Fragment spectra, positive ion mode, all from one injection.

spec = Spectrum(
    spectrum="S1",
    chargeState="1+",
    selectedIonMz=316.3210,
    peakList=[(79.0601,6),(81.0701,6),(85.1013,25,"C6H13+"),(86.9568,7),(88.0758,107),(106.0863,241),(111.0813,6),(219.1747,41),(241.0905,6),(316.3211,1000,"C19H42NO2+ precursor")]
)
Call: Ion formula C19H42NO2+; adduct and structure open. Estimated probability 1.00. It comes off at 4.6 min.

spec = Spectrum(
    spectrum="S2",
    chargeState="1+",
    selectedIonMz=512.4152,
    peakList=[(75.0442,75,"C3H7O2+"),(85.1013,315,"C6H13+"),(88.0395,60),(89.0597,1000,"C4H9O2+"),(97.1014,53,"C7H13+"),(98.9840,57),(99.1169,45,"C7H15+"),(104.1070,51),(106.0499,102),(111.1168,66,"C8H15+"),(133.0859,780,"C6H13O3+"),(140.0680,69),(155.0102,45),(177.1121,214,"C8H17O4+"),(221.1381,54,"C10H21O5+"),(301.2737,55),(327.2014,210,"C14H31O8+"),(495.3888,233,"C26H55O8+ loss of NH3")]
)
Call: Ion formula C26H58NO8+; adduct and structure open. Likely class: Organooxygen compounds. Estimated probability 0.99. It comes off at 5.3 min.

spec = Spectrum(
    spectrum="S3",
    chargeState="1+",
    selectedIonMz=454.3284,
    peakList=[(75.0443,789,"C3H7O2+"),(83.0856,80,"C6H11+"),(85.1013,613,"C6H13+"),(89.0597,352),(98.9842,552,"H4O4P+"),(111.1167,84,"C8H15+"),(124.0159,119,"C2H7NO3P+"),(133.0859,260),(142.0264,178,"C2H9NO4P+"),(155.0102,229,"C3H8O5P+"),(173.0210,237,"C3H10O6P+"),(184.0733,73,"C5H15NO4P+"),(239.1491,117),(313.3104,461,"C20H41O2+"),(393.2784,90,"C20H42O5P+ loss of C2H7NO"),(411.2873,1000,"C20H44O6P+ loss of C2H5N"),(436.3177,146,"C22H47NO5P+ loss of H2O"),(454.3258,205,"C22H49NO6P+ precursor")]
)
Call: Ion formula C22H49NO6P+; adduct and structure open. Likely class: Glycerophospholipids. Estimated probability 1.00. It comes off at 5.2 min.

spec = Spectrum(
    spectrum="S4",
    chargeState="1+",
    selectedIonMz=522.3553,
    peakList=[(86.0966,168,"C5H12N+"),(104.1070,795,"C5H14NO+"),(124.9999,69,"C2H6O4P+"),(184.0734,1000,"C5H15NO4P+"),(504.3450,83,"C26H51NO6P+ loss of H2O"),(522.3558,235,"C26H53NO7P+ precursor")]
)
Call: Fragments are those of a lysophosphatidylcholine. Mass fits LPC 18:1, C26H52NO7P, as [M+H]+. It comes off at 5.0 min.

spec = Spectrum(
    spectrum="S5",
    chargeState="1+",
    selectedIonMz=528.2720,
    peakList=[(79.0545,196,"C6H7+"),(81.0700,149,"C6H9+"),(91.0543,271,"C7H7+"),(93.0700,203,"C7H9+"),(95.0856,165,"C7H11+"),(103.0390,1000,"C4H7O3+"),(105.0700,140,"C8H9+"),(107.0855,130,"C8H11+"),(117.0699,165,"C9H9+"),(119.0855,192,"C9H11+"),(121.1012,85,"C9H13+"),(131.0855,229,"C10H11+"),(133.1013,90,"C10H13+"),(145.1013,110,"C11H13+"),(157.0496,214,"C7H9O4+"),(159.1170,92,"C12H15+"),(201.1638,93,"C15H21+"),(387.2524,586,"C24H35O4+")]
)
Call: Ion formula C26H43NO8P+; adduct and structure open. Likely class: Glycerophospholipids. Estimated probability 0.92. It comes off at 4.6 min.

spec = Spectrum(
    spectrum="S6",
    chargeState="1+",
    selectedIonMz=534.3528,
    peakList=[(86.0965,138,"C5H12N+"),(104.1070,970,"C5H14NO+"),(146.9818,35),(431.2533,93,"C20H41NaO6P+"),(475.2796,1000,"C22H45NaO7P+ loss of C3H9N"),(534.3527,175,"C25H54NNaO7P+ precursor")]
)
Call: Ion C25H54NNaO7P+, likely [M+Na]+ of C25H54NO7P; structure open. Estimated probability 0.99. It comes off at 4.8 min.
Ranked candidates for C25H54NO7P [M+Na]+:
- 0.30 1-O-(2-methoxyhexadecyl)-glycerol-3-phosphocholine, CCCCCCCCCCCCCCC(COCC(O)COP(=O)([O-])OCC[N+](C)(C)C)OC
- 0.06 CCCCCCCCCCCCCCCC(C)(O)OCC(O)COP(=O)([O-])OCC[N+](C)(C)C
- 0.06 CCCCCCCCCCCCCCC(O)COCC(COP(=O)([O-])OCC[N+](C)(C)C)OC
- 0.58 other

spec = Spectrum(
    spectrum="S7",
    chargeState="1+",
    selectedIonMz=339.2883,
    peakList=[(79.0542,38,"C6H7+"),(81.0701,173,"C6H9+"),(83.0857,268,"C6H11+"),(85.1012,37,"C6H13+"),(93.0696,91,"C7H9+"),(95.0856,223,"C7H11+"),(97.0645,50,"C6H9O+"),(97.1011,186,"C7H13+"),(107.0853,85,"C8H11+"),(109.1014,134,"C8H13+"),(111.1166,86,"C8H15+"),(121.1009,164,"C9H13+"),(123.1167,62,"C9H15+"),(135.1171,128,"C10H15+"),(149.1320,68,"C11H17+"),(265.2518,60,"C18H33O+ loss of C3H6O2"),(304.2346,50),(339.2892,1000,"C21H39O3+ precursor")]
)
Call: Ion formula C21H39O3+; adduct and structure open. Estimated probability 1.00. It comes off at 4.9 min.

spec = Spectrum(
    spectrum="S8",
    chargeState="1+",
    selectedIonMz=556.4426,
    peakList=[(85.1013,324,"C6H13+"),(87.0441,56,"C4H7O2+"),(89.0598,1000,"C4H9O2+"),(97.1012,55,"C7H13+"),(99.1167,54,"C7H15+"),(104.1070,222),(111.1168,48,"C8H15+"),(117.0909,58,"C6H13O2+"),(133.0859,770,"C6H13O3+"),(177.1121,256,"C8H17O4+"),(221.1385,41,"C10H21O5+"),(283.1754,41,"C12H27O7+"),(301.2741,46,"C18H37O3+"),(327.2018,32),(371.2276,159,"C16H35O9+"),(497.2999,251),(539.4155,171,"C28H59O9+ loss of NH3"),(556.4470,31,"C28H62NO9+ precursor")]
)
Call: Ion formula C28H62NO9+; adduct and structure open. Estimated probability 1.00. It comes off at 5.3 min.

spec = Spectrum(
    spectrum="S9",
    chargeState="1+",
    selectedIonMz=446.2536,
    peakList=[(85.0284,40),(91.0542,30),(105.0700,71,"C8H9+"),(107.0856,92,"C8H11+"),(111.0440,41,"C6H7O2+"),(113.0598,78,"C6H9O2+"),(119.0856,1000,"C9H11+"),(129.0543,56,"C6H9O3+"),(133.0648,329,"C9H9O+"),(133.1012,803,"C10H13+"),(135.0804,371,"C9H11O+"),(144.0656,75),(147.0652,67,"C6H11O4+"),(149.0962,318,"C10H13O+"),(172.0967,99,"C8H14NO3+"),(281.1383,94,"C15H21O5+"),(402.3925,276),(429.2265,50,"C25H33O6+ loss of NH3")]
)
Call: Ion C25H36NO6+, likely [M+NH4]+ of C25H32O6; structure open. Estimated probability 0.93. It comes off at 4.7 min.
Ranked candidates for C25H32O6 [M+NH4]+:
- 0.18 Cc1ccc(C2OC3COC(c4ccc(C(C)C)cc4)OC3C(C(O)CO)O2)cc1C
- 0.10 Cc1ccc(C2OCC3OC(c4ccc(C(C)C)cc4)OC(C(O)CO)C3O2)cc1C
- 0.05 Cc1ccc(C2OC(C(O)CO)C3OC(c4ccc(C)c(C)c4)OC(C)C3O2)cc1C
- 0.67 other

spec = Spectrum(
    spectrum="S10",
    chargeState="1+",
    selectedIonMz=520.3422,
    peakList=[(86.0966,188,"C5H12N+"),(89.0597,73),(104.1070,804,"C5H14NO+"),(124.9999,102,"C2H6O4P+"),(184.0733,1000,"C5H15NO4P+"),(215.0576,44),(373.9892,39),(374.2093,40),(502.3279,109,"C26H49NO6P+ loss of H2O"),(520.3372,177,"C26H51NO7P+ precursor")]
)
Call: Fragments are those of a lysophosphatidylcholine. Mass fits LPC 18:2, C26H50NO7P, as [M+H]+. It comes off at 4.7 min.

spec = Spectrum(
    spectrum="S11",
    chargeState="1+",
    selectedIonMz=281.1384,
    peakList=[(81.0337,41,"C5H5O+"),(83.0493,101,"C5H7O+"),(85.0285,105,"C4H5O2+"),(91.0390,60,"C3H7O3+"),(91.0542,28),(99.0441,26),(107.0856,496,"C8H11+"),(111.0441,90,"C6H7O2+"),(119.0856,76,"C9H11+"),(129.0547,94,"C6H9O3+"),(135.0805,1000,"C9H11O+"),(147.0652,79,"C6H11O4+")]
)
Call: Ion formula C15H21O5+; adduct and structure open. Estimated probability 0.99. It comes off at 4.4 min.
Ranked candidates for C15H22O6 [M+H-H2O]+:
- 0.09 Cc1ccc(C2OC(CO)C(O)C(C(O)CO)O2)cc1C
- 0.05 Cc1ccc(C2OCC(O)C(C(O)C(O)CO)O2)c(C)c1
- 0.86 other

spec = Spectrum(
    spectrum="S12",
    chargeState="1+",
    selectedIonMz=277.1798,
    peakList=[(81.0701,101,"C6H9+"),(95.0856,38),(107.0856,42,"C8H11+"),(109.0647,51,"C7H9O+"),(111.0440,115,"C6H7O2+"),(125.0596,42,"C7H9O2+"),(133.1009,31),(135.1168,43,"C10H15+"),(137.0598,1000,"C8H9O2+"),(147.1167,52,"C11H15+"),(149.0958,40),(161.0962,48,"C11H13O+"),(175.1121,49,"C12H15O+"),(203.1790,61,"C15H23+ loss of C2H2O3"),(213.1642,39),(231.1742,62,"C16H23O+ loss of CH2O2"),(249.1848,64,"C16H25O2+ loss of CO"),(277.1816,89,"C17H25O3+ precursor")]
)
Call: Ion formula C17H25O3+; adduct and structure open. Estimated probability 1.00. It comes off at 4.6 min.

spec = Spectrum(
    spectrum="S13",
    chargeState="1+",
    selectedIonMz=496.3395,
    peakList=[(86.0965,161,"C5H12N+"),(104.1070,866,"C5H14NO+"),(105.1104,32),(124.9998,67,"C2H6O4P+"),(184.0733,1000,"C5H15NO4P+"),(313.2739,32),(478.3291,91,"C24H49NO6P+ loss of H2O"),(496.3388,240,"C24H51NO7P+ precursor")]
)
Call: Lipid: LPC 16:0 (C24H50NO7P, [M+H]+). The spectrum gives chain length, not branching or attachment site. It comes off at 4.9 min.

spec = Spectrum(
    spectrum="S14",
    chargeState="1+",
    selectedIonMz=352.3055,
    peakList=[(83.0857,27),(85.1013,210,"C6H13+"),(89.0598,1000),(99.1167,21),(107.0705,76,"C4H11O3+"),(133.0859,444),(141.1638,25),(151.0966,62,"C6H15O4+"),(177.1121,104),(195.1227,545,"C8H19O5+"),(229.2175,41),(320.2695,31),(335.2791,439,"C18H39O5+ loss of NH3")]
)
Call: Ion C18H42NO5+, likely [M+NH4]+ of C18H38O5; structure open. Likely class: Organooxygen compounds. Estimated probability 0.99. It comes off at 5.0 min.
Ranked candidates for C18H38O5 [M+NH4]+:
- 0.37 2-[2-[2-(2-decoxyethoxy)ethoxy]ethoxy]ethanol, CCCCCCCCCCOCCOCCOCCOCCO
- 0.05 2-[2-[2-[2-(8-methylnonoxy)ethoxy]ethoxy]ethoxy]ethanol, CC(C)CCCCCCCOCCOCCOCCOCCO
- 0.58 other

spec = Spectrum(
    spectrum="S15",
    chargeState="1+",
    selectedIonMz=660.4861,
    peakList=[(83.0858,35),(85.1013,228,"C6H13+"),(87.0440,121,"C4H7O2+"),(89.0598,1000,"C4H9O2+"),(117.0910,84,"C6H13O2+"),(133.0860,548,"C6H13O3+"),(141.1637,43,"C10H21+"),(167.9797,57),(177.1119,190,"C8H17O4+"),(184.0734,33),(185.1895,30),(221.1379,39),(229.2155,50,"C14H29O2+"),(273.2421,52,"C16H33O3+"),(283.1748,30),(463.2177,48),(524.2701,199),(643.4619,45,"C32H67O12+ loss of NH3")]
)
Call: Ion C32H70NO12+, likely [M+NH4]+ of C32H66O12; structure open. Likely class: Organooxygen compounds. Estimated probability 0.94. It comes off at 4.9 min.
Ranked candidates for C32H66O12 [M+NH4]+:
- 0.47 CCCCCCCCCCOCCOCCOCCOCCOCCOCCOCCOCCOCCOCCOCCO
- 0.53 other

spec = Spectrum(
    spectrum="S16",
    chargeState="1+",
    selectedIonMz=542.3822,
    peakList=[(86.0965,107,"C5H12N+"),(104.1070,1000,"C5H14NO+"),(124.9998,37),(184.0734,173,"C5H15NO4P+"),(542.3821,251,"C26H57NO8P+ precursor")]
)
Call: Ion formula C26H57NO8P+; adduct and structure open. Likely class: Glycerophospholipids. Estimated probability 1.00. It comes off at 4.8 min.

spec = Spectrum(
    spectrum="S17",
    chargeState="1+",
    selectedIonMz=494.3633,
    peakList=[(86.0965,100,"C5H12N+"),(104.1070,1000,"C5H14NO+"),(116.1069,23),(124.9998,63,"C2H6O4P+"),(184.0734,149,"C5H15NO4P+"),(339.2895,138,"C21H39O3+"),(494.3606,240,"C25H53NO6P+ precursor")]
)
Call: [M+H]+ of LPC O-17:1, C25H52NO6P. Estimated probability 0.91. It comes off at 4.9 min.

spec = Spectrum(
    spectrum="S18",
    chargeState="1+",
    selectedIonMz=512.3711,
    peakList=[(86.0965,106,"C5H12N+"),(104.1070,1000,"C5H14NO+"),(124.9998,68,"C2H6O4P+"),(184.0733,162,"C5H15NO4P+"),(512.3711,283,"C25H55NO7P+ precursor")]
)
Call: Ion formula C25H55NO7P+; adduct and structure open. Likely class: Glycerophospholipids. Estimated probability 0.99. It comes off at 4.8 min.

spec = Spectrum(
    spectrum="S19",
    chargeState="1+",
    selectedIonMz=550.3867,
    peakList=[(86.0965,150,"C5H12N+"),(104.1070,806,"C5H14NO+"),(124.9999,68,"C2H6O4P+"),(184.0733,1000,"C5H15NO4P+"),(258.1103,21),(532.3757,58,"C28H55NO6P+ loss of H2O"),(550.3867,278,"C28H57NO7P+ precursor")]
)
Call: Lipid: LPC 20:1 (C28H56NO7P, [M+H]+). Double-bond position and branching are not determined. It comes off at 5.3 min.

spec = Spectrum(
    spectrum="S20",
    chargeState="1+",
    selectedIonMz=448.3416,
    peakList=[(85.1013,38,"C6H13+"),(89.0597,60),(131.0491,37,"C9H7O+"),(133.0858,44),(137.0597,51,"C8H9O2+"),(149.0596,52,"C9H9O2+"),(151.0753,56,"C9H11O2+"),(153.0547,41,"C8H9O3+"),(163.0755,98,"C10H11O2+"),(166.0861,58,"C9H12NO2+"),(175.0752,134,"C11H11O2+"),(178.0860,50,"C10H12NO2+"),(189.0910,34,"C12H13O2+"),(207.0649,105,"C11H11O4+"),(385.3099,87,"C26H41O2+ loss of CH5NO2"),(402.3369,273,"C26H44NO2+ loss of CH2O2"),(404.3519,73,"C26H46NO2+ loss of CO2"),(448.3417,1000,"C27H46NO4+ precursor")]
)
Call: Ion formula C27H46NO4+; adduct and structure open. Estimated probability 0.99. It comes off at 5.4 min.

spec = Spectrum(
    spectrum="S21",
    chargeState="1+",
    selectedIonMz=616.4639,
    peakList=[(83.0855,29,"C6H11+"),(85.1012,246,"C6H13+"),(87.0441,82,"C4H7O2+"),(89.0598,1000,"C4H9O2+"),(97.1012,23,"C7H13+"),(117.0909,111,"C6H13O2+"),(133.0859,534,"C6H13O3+"),(141.1635,33),(177.1120,175,"C8H17O4+"),(184.0731,38),(185.1896,34,"C12H25O+"),(221.1380,51,"C10H21O5+"),(229.2163,90,"C14H29O2+"),(273.2408,51),(406.6941,24),(459.2791,34),(599.4370,68,"C30H63O11+ loss of NH3"),(616.4628,46,"C30H66NO11+ precursor")]
)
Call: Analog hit: Polidocanol | CCCCCCCCCCCCOCCOCCOCCOCCOCCOCCOCCOCCOCCO | [M+NH4]+ | delta +15.9949 | +O. That gives C30H62O11 ([M+NH4]+). The formula is firmer than the structure. It comes off at 4.9 min.

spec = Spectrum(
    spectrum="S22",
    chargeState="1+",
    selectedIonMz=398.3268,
    peakList=[(81.0700,15,"C6H9+"),(83.0857,232,"C6H11+"),(85.0285,243,"C4H5O2+"),(85.1013,28,"C6H13+"),(97.1012,205,"C7H13+"),(109.1011,9),(111.1169,176,"C8H15+"),(125.1325,73,"C9H17+"),(139.1483,22,"C10H19+"),(144.1020,45,"C7H14NO2+"),(145.0495,30,"C6H9O4+"),(171.0653,14,"C8H11O4+"),(195.2107,147,"C14H27+"),(219.2105,11,"C16H27+"),(237.2216,28,"C16H29O+"),(339.2530,81,"C20H35O4+ loss of C3H9N"),(357.1472,61),(398.3267,1000,"C23H44NO4+ precursor")]
)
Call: Fragments are those of a acylcarnitine. Mass fits CAR 16:1, C23H43NO4, as [M+H]+. Double-bond position and branching are not determined. It comes off at 4.8 min.

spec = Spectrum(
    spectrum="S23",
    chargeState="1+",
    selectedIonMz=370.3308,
    peakList=[(81.0700,126,"C6H9+"),(83.0858,54,"C6H11+"),(93.0697,48,"C7H9+"),(95.0855,154,"C7H11+"),(97.1011,51,"C7H13+"),(107.0853,53,"C8H11+"),(109.1012,85,"C8H13+"),(113.0597,92,"C6H9O2+"),(121.1014,48,"C9H13+"),(123.0803,65,"C8H11O+"),(123.1168,44,"C9H15+"),(135.1168,32),(139.0753,56,"C8H11O2+"),(303.2678,88,"C21H35O+ loss of CH9NO2"),(321.2787,1000,"C21H37O2+ loss of CH7NO"),(324.3248,69,"C21H42NO+ loss of CH2O2"),(338.3052,862,"C21H40NO2+ loss of CH4O"),(370.3305,177,"C22H44NO3+ precursor")]
)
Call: Ion formula C22H44NO3+; adduct and structure open. Estimated probability 1.00. It comes off at 5.4 min.

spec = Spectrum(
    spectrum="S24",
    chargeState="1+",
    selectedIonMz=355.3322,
    peakList=[(81.0701,42,"C6H9+"),(83.0857,30),(95.0856,56,"C7H11+"),(100.0757,336,"C5H10NO+"),(109.1014,32),(127.0866,28),(238.2528,92,"C16H32N+"),(256.2636,1000,"C16H34NO+ loss of C5H9NO"),(296.2942,34),(320.2948,120,"C21H38NO+ loss of H2O + NH3"),(337.3216,318,"C21H41N2O+ loss of H2O"),(338.3440,84),(355.3327,521,"C21H43N2O2+ precursor")]
)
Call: Ion C21H43N2O2+, likely [M+H]+ of C21H42N2O2; structure open. Likely class: Carboxylic acids and derivatives. Estimated probability 0.72. It comes off at 4.7 min.

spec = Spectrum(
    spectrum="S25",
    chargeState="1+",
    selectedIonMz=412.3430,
    peakList=[(81.0700,23),(83.0856,51,"C6H11+"),(85.0285,872,"C4H5O2+"),(85.1011,39,"C6H13+"),(87.0440,76,"C4H7O2+"),(89.0598,80),(95.0854,25),(97.1013,36,"C7H13+"),(111.1166,25),(133.0855,30),(144.1017,35,"C7H14NO2+"),(251.2368,94,"C17H31O+"),(269.2464,75,"C17H33O2+"),(324.3277,20),(353.2687,202,"C21H37O4+ loss of C3H9N"),(371.1620,66),(412.3422,1000,"C24H46NO4+ precursor")]
)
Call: [M+H]+ of CAR 17:1, C24H45NO4 (rule-based lipid annotation). Double-bond position and branching are not determined. It comes off at 5.1 min.

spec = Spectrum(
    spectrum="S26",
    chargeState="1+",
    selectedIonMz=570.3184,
    peakList=[(86.0966,135,"C5H12N+"),(104.1070,106,"C5H14NO+"),(125.0000,63,"C2H6O4P+"),(184.0734,1000,"C5H15NO4P+"),(185.0767,22),(443.2537,82,"C23H40O6P+"),(502.3270,46)]
)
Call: Ion formula C29H49NO8P+; adduct and structure open. Likely class: Glycerophospholipids. Estimated probability 0.96. It comes off at 4.7 min.

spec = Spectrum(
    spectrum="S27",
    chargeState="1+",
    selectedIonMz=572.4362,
    peakList=[(85.1013,217,"C6H13+"),(86.0965,101),(87.0442,67,"C4H7O2+"),(89.0598,1000,"C4H9O2+"),(104.1071,470),(117.0910,71,"C6H13O2+"),(133.0860,529,"C6H13O3+"),(141.1637,38),(177.1121,136,"C8H17O4+"),(184.0734,70),(221.1387,36),(229.2163,91,"C14H29O2+"),(273.2421,44,"C16H33O3+"),(415.2553,52,"C18H39O10+"),(423.2249,56),(445.2690,570),(504.3428,382),(555.4105,83,"C28H59O10+ loss of NH3")]
)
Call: Ion formula C28H62NO10+; adduct and structure open. Likely class: Organooxygen compounds. Estimated probability 1.00. It comes off at 4.9 min.

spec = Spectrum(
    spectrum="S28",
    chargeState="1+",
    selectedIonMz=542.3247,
    peakList=[(86.0602,114,"C4H8NO+"),(86.0966,168,"C5H12N+"),(89.0597,22),(104.1071,357,"C5H14NO+"),(124.9998,64,"C2H6O4P+"),(184.0734,1000,"C5H15NO4P+"),(524.3106,35),(542.3246,97,"C28H49NO7P+ precursor")]
)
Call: Lipid: LPC 20:5 (C28H48NO7P, [M+H]+). Double-bond position and branching are not determined. It comes off at 4.6 min.

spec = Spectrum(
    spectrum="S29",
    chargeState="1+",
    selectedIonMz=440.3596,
    peakList=[(75.0444,91,"C3H7O2+"),(83.0857,32),(85.1013,257,"C6H13+"),(87.0442,29),(89.0598,1000,"C4H9O2+"),(98.9842,53),(99.1168,25),(117.0911,31),(133.0860,524,"C6H13O3+"),(141.1638,31),(177.1122,168,"C8H17O4+"),(185.1900,33),(229.2164,90,"C14H29O2+"),(273.2427,36),(283.1753,181,"C12H27O7+"),(299.2944,43,"C19H39O2+"),(397.2715,90),(423.3318,262,"C22H47O7+ loss of NH3")]
)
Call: Ion C22H50NO7+, likely [M+NH4]+ of C22H46O7; structure open. Estimated probability 0.98. It comes off at 5.0 min.
Ranked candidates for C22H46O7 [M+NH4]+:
- 0.45 CCCCCCCCCCOCCOCCOCCOCCOCCOCCO
- 0.06 CC(C)CCCCCCCOCCOCCOCCOCCOCCOCCO
- 0.49 other

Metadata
Organism: Tunicata
Acquired on: Q Exactive
Preparation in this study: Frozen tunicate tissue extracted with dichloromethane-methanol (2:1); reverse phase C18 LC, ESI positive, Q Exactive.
Sample metadata: method: C18 reverse phase, ESI positive, Q Exactive; extract: dichloromethane-methanol (2:1); strain: Didemnum sp - Black and cream patch; material: tunicate tissue
Study: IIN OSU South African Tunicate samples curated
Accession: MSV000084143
